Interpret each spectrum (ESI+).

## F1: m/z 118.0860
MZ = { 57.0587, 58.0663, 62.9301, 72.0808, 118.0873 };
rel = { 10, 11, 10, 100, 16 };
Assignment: Ion formula C5H12NO2+; adduct and structure open. Likely class: Carboxylic acids and derivatives. Retention time: 14.5 min.
Assigned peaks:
- 118.0873 precursor
- 72.0808 C4H10N+ (CH2O2 lost)

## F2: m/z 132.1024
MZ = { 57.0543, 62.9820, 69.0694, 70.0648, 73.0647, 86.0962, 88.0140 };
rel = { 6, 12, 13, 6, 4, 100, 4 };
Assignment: C6H14NO2+; most likely C6H13NO2 as [M+H]+. No structure assigned. Likely class: Carboxylic acids and derivatives. Retention time: 14.6 min.
Assigned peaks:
- 86.0962 C5H12N+ (CH2O2 lost)
- 70.0648 C4H8N+ (C2H6O2 lost)
- 69.0694 C5H9+ (CH5NO2 lost)
Candidates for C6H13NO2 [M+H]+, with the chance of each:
- Isoleucine, CCC(C)C(N)C(=O)O (0.36)
- none of these (0.64)

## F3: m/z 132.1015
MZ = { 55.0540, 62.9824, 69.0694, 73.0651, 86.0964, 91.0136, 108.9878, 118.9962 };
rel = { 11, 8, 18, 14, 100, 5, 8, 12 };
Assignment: C6H14NO2+; most likely C6H13NO2 as [M+H]+. No structure assigned. Likely class: Carboxylic acids and derivatives. Retention time: 14.6 min.
Assigned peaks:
- 86.0964 C5H12N+ (CH2O2 lost)
- 73.0651 C4H9O+ (C2H5NO lost)
- 69.0694 C5H9+ (CH5NO2 lost)
- 55.0540 C4H7+ (C2H7NO2 lost)
Candidates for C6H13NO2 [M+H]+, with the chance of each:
- Leucine, CC(C)CC(N)C(=O)O (0.25)
- Isoleucine, CCC(C)C(N)C(=O)O (0.08)
- none of these (0.67)

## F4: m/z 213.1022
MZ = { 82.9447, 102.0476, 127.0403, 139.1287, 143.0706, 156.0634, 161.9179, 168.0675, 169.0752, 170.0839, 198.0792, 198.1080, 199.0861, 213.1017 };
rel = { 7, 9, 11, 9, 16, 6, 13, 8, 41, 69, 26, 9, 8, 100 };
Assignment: C13H13N2O+; most likely C13H12N2O as [M+H]+. No structure assigned. Retention time: 14.8 min.
Assigned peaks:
- 213.1017 precursor
- 199.0861 C12H11N2O+ (CH2 lost)
- 198.0792 C12H10N2O+•
- 170.0839 C11H10N2+•
- 169.0752 C11H9N2+ (C2H4O lost)
- 168.0675 C11H8N2+•
Candidates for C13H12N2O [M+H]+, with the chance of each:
- Harmine, COc1ccc2c(c1)[nH]c1c(C)nccc12 (0.39)
- 6-Methoxyharman, COc1ccc2[nH]c3c(C)nccc3c2c1 (0.11)
- none of these (0.50)

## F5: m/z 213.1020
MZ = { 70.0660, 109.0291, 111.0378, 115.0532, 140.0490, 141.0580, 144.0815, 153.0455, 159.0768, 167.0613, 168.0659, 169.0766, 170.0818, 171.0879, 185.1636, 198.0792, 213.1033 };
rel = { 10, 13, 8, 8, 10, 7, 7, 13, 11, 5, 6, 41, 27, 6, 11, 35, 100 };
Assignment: C13H13N2O+; most likely C13H12N2O as [M+H]+. No structure assigned. Retention time: 14.8 min.
Assigned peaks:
- 213.1033 precursor
- 198.0792 C12H10N2O+•
- 169.0766 C11H9N2+ (C2H4O lost)
- 167.0613 C11H7N2+ (C2H6O lost)
- 144.0815 C10H10N+ (C3H3NO lost)
- 141.0580 C10H7N+•
- 140.0490 C10H6N+ (C3H7NO lost)
- 115.0532 C9H7+ (C4H6N2O lost)
- 70.0660 C4H8N+
Candidates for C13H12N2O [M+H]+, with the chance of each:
- Harmine, COc1ccc2c(c1)[nH]c1c(C)nccc12 (0.39)
- 6-Methoxyharman, COc1ccc2[nH]c3c(C)nccc3c2c1 (0.12)
- 7-methoxy-1-methyl-2H-pyrido[3,4-b]indole, COc1ccc2c3cc[nH]c(C)c-3nc2c1 (0.03)
- none of these (0.46)

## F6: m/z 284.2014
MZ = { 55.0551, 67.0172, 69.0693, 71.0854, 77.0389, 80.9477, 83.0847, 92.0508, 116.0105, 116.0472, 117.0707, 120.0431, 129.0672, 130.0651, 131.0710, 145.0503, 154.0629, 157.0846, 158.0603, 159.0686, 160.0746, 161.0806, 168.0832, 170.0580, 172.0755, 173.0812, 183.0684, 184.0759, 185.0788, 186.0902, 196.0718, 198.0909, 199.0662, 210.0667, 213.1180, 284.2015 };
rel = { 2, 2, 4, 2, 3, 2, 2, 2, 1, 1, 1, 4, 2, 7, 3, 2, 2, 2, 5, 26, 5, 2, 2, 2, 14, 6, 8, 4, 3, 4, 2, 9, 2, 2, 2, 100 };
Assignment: C19H26NO+; most likely C19H25NO as [M+H]+. No structure assigned. Likely class: Quinolines and derivatives. Retention time: 14.8 min.
Assigned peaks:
- 284.2015 precursor
- 198.0909 C13H12NO+ (C6H14 lost)
- 184.0759 C12H10NO+
- 172.0755 C11H10NO+
- 159.0686 C10H9NO+•
- 158.0603 C10H8NO+
- 130.0651 C9H8N+
- 117.0707 C9H9+
- 83.0847 C6H11+
- 77.0389 C6H5+
- 71.0854 C5H11+
- 69.0693 C5H9+
- 67.0172 C4H3O+
- 55.0551 C4H7+

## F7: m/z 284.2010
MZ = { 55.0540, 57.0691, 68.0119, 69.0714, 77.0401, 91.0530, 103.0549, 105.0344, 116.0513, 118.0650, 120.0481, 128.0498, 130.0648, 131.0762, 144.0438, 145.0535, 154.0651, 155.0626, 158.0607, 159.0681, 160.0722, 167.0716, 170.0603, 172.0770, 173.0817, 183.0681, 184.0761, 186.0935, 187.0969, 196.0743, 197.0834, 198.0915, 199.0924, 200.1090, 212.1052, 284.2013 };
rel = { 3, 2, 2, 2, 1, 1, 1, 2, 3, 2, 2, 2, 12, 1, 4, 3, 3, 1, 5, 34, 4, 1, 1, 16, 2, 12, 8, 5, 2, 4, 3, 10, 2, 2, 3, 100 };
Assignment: C19H26NO+; most likely C19H25NO as [M+H]+. No structure assigned. Likely class: Quinolines and derivatives. Retention time: 14.8 min.
Assigned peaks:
- 284.2013 precursor
- 198.0915 C13H12NO+ (C6H14 lost)
- 184.0761 C12H10NO+
- 170.0603 C11H8NO+
- 159.0681 C10H9NO+•
- 158.0607 C10H8NO+
- 154.0651 C11H8N+
- 144.0438 C9H6NO+
- 130.0648 C9H8N+
- 128.0498 C9H6N+
- 118.0650 C8H8N+
- 105.0344 C7H5O+
- 103.0549 C8H7+
- 57.0691 C4H9+
- 55.0540 C4H7+

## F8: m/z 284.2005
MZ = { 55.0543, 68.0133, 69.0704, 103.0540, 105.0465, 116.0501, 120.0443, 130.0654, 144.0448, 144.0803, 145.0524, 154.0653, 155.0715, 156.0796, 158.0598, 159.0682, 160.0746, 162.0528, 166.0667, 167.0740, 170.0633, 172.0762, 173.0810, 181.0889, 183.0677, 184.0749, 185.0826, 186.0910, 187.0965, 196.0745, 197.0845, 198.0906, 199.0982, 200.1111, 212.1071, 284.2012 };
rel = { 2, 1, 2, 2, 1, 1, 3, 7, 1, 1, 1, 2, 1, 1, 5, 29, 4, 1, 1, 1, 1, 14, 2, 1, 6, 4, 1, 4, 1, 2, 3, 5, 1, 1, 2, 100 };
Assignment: C19H26NO+; most likely C19H25NO as [M+H]+. No structure assigned. Likely class: Quinolines and derivatives. Retention time: 14.9 min.
Assigned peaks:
- 284.2012 precursor
- 212.1071 C14H14NO+ (C5H12 lost)
- 198.0906 C13H12NO+ (C6H14 lost)
- 186.0910 C12H12NO+ (C7H14 lost)
- 184.0749 C12H10NO+
- 172.0762 C11H10NO+
- 159.0682 C10H9NO+•
- 158.0598 C10H8NO+
- 154.0653 C11H8N+
- 144.0448 C9H6NO+
- 130.0654 C9H8N+
- 120.0443 C7H6NO+
- 103.0540 C8H7+
- 69.0704 C5H9+
- 55.0543 C4H7+

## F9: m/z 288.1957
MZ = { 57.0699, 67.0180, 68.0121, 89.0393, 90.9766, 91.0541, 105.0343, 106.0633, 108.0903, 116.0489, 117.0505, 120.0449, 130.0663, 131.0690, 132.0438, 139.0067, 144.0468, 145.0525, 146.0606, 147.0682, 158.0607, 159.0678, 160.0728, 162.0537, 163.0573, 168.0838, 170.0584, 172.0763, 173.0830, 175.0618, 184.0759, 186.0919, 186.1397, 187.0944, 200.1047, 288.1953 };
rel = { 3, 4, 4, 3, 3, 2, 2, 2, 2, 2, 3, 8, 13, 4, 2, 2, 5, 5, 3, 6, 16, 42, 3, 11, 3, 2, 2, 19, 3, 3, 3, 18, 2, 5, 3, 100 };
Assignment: Ion formula C18H26NO2+; adduct and structure open. Likely class: Quinolines and derivatives. Retention time: 14.9 min.
Assigned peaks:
- 288.1953 precursor
- 186.0919 C12H12NO+
- 172.0763 C11H10NO+
- 159.0678 C10H9NO+•
- 158.0607 C10H8NO+
- 147.0682 C9H9NO+•
- 146.0606 C9H8NO+
- 145.0525 C9H7NO+•
- 132.0438 C8H6NO+
- 120.0449 C7H6NO+
- 116.0489 C8H6N+
- 105.0343 C7H5O+
- 91.0541 C7H7+
- 89.0393 C7H5+
- 68.0121 C3H2NO+
- 67.0180 C4H3O+
- 57.0699 C4H9+

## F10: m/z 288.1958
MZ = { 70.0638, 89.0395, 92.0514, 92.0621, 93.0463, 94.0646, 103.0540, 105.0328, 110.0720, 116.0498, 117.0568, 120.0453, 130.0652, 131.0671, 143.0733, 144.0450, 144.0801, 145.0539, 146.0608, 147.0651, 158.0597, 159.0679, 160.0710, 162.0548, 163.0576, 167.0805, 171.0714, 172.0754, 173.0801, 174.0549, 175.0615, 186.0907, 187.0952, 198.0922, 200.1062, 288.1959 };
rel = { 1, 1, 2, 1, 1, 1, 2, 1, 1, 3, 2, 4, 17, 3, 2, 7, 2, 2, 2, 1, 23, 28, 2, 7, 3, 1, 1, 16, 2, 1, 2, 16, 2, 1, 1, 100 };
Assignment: Ion formula C18H26NO2+; adduct and structure open. Likely class: Quinolines and derivatives. Retention time: 14.9 min.
Assigned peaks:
- 288.1959 precursor
- 186.0907 C12H12NO+
- 172.0754 C11H10NO+
- 162.0548 C9H8NO2+
- 159.0679 C10H9NO+•
- 158.0597 C10H8NO+
- 146.0608 C9H8NO+
- 144.0801 C10H10N+
- 144.0450 C9H6NO+
- 130.0652 C9H8N+
- 120.0453 C7H6NO+
- 116.0498 C8H6N+
- 103.0540 C8H7+
- 89.0395 C7H5+

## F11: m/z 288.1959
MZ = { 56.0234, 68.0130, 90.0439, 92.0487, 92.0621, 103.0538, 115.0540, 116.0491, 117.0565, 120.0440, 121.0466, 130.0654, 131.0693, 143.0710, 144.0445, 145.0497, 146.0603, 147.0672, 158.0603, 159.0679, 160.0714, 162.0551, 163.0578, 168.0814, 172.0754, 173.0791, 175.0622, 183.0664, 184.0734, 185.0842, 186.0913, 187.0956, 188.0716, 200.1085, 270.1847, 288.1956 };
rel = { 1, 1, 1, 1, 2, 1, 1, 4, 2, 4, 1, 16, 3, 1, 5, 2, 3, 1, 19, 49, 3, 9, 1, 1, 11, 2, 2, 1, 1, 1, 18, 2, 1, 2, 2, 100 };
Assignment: Ion formula C18H26NO2+; adduct and structure open. Likely class: Quinolines and derivatives. Retention time: 14.9 min.
Assigned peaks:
- 288.1956 precursor
- 186.0913 C12H12NO+
- 172.0754 C11H10NO+
- 162.0551 C9H8NO2+
- 159.0679 C10H9NO+•
- 158.0603 C10H8NO+
- 146.0603 C9H8NO+
- 144.0445 C9H6NO+
- 130.0654 C9H8N+
- 120.0440 C7H6NO+
- 116.0491 C8H6N+

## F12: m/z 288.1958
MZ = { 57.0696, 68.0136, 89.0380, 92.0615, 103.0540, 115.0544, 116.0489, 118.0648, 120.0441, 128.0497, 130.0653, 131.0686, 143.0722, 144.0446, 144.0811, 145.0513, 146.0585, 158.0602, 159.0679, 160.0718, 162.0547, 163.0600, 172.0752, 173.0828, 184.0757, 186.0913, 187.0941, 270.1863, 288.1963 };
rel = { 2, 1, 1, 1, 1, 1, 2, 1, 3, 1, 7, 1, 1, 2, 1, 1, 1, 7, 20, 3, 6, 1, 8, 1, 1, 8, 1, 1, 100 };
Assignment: Ion formula C18H26NO2+; adduct and structure open. Likely class: Quinolines and derivatives. Retention time: 15.0 min.
Assigned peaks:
- 288.1963 precursor
- 186.0913 C12H12NO+
- 172.0752 C11H10NO+
- 162.0547 C9H8NO2+
- 159.0679 C10H9NO+•
- 158.0602 C10H8NO+
- 144.0811 C10H10N+
- 144.0446 C9H6NO+
- 130.0653 C9H8N+
- 120.0441 C7H6NO+
- 116.0489 C8H6N+
- 68.0136 C3H2NO+
- 57.0696 C4H9+

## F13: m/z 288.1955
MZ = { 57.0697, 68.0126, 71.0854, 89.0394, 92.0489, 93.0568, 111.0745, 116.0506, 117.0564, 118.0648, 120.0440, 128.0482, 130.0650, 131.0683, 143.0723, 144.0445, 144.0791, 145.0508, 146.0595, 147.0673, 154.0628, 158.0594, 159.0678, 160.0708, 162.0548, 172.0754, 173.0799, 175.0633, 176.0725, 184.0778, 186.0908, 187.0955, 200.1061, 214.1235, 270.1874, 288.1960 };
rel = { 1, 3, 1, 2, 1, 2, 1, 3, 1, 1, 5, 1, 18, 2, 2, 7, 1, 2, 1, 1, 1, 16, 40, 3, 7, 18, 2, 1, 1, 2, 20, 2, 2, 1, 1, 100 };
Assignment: Ion formula C18H26NO2+; adduct and structure open. Likely class: Quinolines and derivatives. Retention time: 15.0 min.
Assigned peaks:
- 288.1960 precursor
- 200.1061 C13H14NO+ (C5H12O lost)
- 186.0908 C12H12NO+
- 172.0754 C11H10NO+
- 162.0548 C9H8NO2+
- 159.0678 C10H9NO+•
- 158.0594 C10H8NO+
- 144.0445 C9H6NO+
- 130.0650 C9H8N+
- 120.0440 C7H6NO+
- 89.0394 C7H5+
- 68.0126 C3H2NO+

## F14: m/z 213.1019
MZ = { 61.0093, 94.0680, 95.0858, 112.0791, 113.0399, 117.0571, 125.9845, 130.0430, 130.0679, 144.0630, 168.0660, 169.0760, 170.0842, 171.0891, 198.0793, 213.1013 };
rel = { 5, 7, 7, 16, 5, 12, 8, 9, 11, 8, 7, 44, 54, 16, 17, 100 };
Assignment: C13H13N2O+; most likely C13H12N2O as [M+H]+. No structure assigned. Retention time: 15.0 min.
Assigned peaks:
- 213.1013 precursor
- 198.0793 C12H10N2O+•
- 170.0842 C11H10N2+•
- 169.0760 C11H9N2+ (C2H4O lost)
- 117.0571 C8H7N+•
Candidates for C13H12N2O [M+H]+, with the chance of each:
- Harmine, COc1ccc2c(c1)[nH]c1c(C)nccc12 (0.39)
- 6-Methoxyharman, COc1ccc2[nH]c3c(C)nccc3c2c1 (0.16)
- none of these (0.45)

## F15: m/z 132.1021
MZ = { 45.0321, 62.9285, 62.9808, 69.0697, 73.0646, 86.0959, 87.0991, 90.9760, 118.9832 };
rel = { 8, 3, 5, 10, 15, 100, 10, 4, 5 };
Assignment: C6H14NO2+; most likely C6H13NO2 as [M+H]+. No structure assigned. Likely class: Carboxylic acids and derivatives. Retention time: 15.0 min.
Assigned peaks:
- 86.0959 C5H12N+ (CH2O2 lost)
- 73.0646 C4H9O+ (C2H5NO lost)
- 69.0697 C5H9+ (CH5NO2 lost)
Candidates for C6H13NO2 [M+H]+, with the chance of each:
- Leucine, CC(C)CC(N)C(=O)O (0.25)
- Isoleucine, CCC(C)C(N)C(=O)O (0.08)
- none of these (0.67)

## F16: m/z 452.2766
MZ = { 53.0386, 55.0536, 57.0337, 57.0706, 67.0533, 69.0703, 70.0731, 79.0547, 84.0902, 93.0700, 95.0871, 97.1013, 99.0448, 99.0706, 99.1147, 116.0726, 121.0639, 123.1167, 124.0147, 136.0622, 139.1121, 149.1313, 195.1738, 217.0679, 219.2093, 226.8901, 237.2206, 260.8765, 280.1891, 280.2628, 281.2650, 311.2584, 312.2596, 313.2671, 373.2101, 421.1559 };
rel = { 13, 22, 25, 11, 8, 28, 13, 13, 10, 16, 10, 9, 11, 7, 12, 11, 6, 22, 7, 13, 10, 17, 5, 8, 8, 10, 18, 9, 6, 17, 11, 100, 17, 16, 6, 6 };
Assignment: [M+H]+ of LPE 16:1, C21H42NO7P (rule-based lipid annotation). Retention time: 15.0 min.
Assigned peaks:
- 311.2584 C19H35O3+
- 280.2628 C18H34NO+
- 237.2206 C16H29O+
- 195.1738 C13H23O+
- 139.1121 C9H15O+
- 123.1167 C9H15+
- 121.0639 C8H9O+
- 99.0448 C5H7O2+
- 97.1013 C7H13+
- 93.0700 C7H9+
- 79.0547 C6H7+
- 69.0703 C5H9+
- 67.0533 C5H7+
- 57.0706 C4H9+
- 57.0337 C3H5O+
- 55.0536 C4H7+
- 53.0386 C4H5+

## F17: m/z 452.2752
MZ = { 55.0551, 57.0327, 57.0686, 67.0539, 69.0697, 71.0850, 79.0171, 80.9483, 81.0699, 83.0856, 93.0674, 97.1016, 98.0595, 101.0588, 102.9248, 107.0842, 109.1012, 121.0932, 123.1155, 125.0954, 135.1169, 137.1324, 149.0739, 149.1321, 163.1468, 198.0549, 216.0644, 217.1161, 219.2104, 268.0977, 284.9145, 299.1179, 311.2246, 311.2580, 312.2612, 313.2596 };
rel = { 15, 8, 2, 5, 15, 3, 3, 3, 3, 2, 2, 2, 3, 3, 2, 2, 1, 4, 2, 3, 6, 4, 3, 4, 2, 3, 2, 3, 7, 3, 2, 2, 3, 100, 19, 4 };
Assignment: Fragments are those of a lysophosphatidylethanolamine. Mass fits LPE 16:1, C21H42NO7P, as [M+H]+. The chain is known only by its carbons and double bonds. Retention time: 15.1 min.
Assigned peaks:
- 311.2580 C19H35O3+
- 219.2104 C16H27+
- 137.1324 C10H17+
- 135.1169 C10H15+
- 69.0697 C5H9+
- 67.0539 C5H7+
- 57.0327 C3H5O+
- 55.0551 C4H7+

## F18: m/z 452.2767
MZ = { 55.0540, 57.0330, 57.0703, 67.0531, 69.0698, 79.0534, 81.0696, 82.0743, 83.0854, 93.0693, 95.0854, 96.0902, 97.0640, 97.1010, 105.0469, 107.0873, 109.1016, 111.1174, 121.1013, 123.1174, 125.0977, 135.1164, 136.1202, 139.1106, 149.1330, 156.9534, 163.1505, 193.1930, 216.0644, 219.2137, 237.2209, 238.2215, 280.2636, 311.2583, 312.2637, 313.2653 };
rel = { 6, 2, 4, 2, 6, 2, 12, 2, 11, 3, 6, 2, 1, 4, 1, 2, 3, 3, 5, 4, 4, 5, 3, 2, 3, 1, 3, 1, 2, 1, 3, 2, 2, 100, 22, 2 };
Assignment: Level 3: LPE 16:1 | C21H42NO7P | [M+H]+. The chain is known only by its carbons and double bonds. Retention time: 15.1 min.
Assigned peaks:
- 311.2583 C19H35O3+
- 135.1164 C10H15+
- 121.1013 C9H13+
- 97.1010 C7H13+
- 95.0854 C7H11+
- 83.0854 C6H11+
- 81.0696 C6H9+
- 69.0698 C5H9+
- 55.0540 C4H7+

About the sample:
Organism or sample type: Pseudomonas aeruginosa
MS platform: timsTOF Pro
Material: bacterial cell pellet
Time: grown to OD600 about 2
Extract: methanol
Medium: LB medium
Strain: isolate CH4681
Method: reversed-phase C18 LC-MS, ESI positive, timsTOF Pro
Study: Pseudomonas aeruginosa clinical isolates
